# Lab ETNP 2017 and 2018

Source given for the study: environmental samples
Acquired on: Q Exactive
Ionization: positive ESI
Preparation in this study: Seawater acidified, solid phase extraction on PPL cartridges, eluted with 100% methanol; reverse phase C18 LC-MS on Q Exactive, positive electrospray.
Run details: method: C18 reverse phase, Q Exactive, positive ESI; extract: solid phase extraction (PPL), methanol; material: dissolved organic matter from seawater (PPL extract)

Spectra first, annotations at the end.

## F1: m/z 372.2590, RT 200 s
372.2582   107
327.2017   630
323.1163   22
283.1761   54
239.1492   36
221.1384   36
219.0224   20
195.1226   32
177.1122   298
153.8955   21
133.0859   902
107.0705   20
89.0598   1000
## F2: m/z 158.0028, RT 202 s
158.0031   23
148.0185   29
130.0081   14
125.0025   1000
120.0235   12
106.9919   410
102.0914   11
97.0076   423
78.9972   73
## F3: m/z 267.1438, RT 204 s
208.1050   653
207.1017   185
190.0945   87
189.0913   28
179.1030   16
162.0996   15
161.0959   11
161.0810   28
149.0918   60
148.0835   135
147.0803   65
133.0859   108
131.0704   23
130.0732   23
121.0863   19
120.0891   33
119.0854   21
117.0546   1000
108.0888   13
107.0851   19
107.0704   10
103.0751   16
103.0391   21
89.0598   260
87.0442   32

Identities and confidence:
F1 (372.2590): Likely formula C16H34O8 ([M+NH4]+, ion C16H38NO8+). Class: Organooxygen compounds.
Annotated peaks: 89.0598 C4H9O2+; 133.0859 C6H13O3+; 177.1122 C8H17O4+; 283.1761 C12H27O7+ (C4H11NO lost); 327.2017 C14H31O8+ (C2H7N lost); 372.2582 C16H38NO8+ (precursor)
Possible structures for C16H34O8 [M+NH4]+ (probability): 0.20 CCOCCOCCOCCOCCOCCOCCOCCO; 0.80 not listed
F2 (158.0028): Unassigned.
F3 (267.1438): Likely formula C11H22O7 ([M+H]+, ion C11H23O7+).
Annotated peaks: 89.0598 C4H9O2+; 117.0546 C5H9O3+; 133.0859 C6H13O3+; 147.0803 C10H11O+
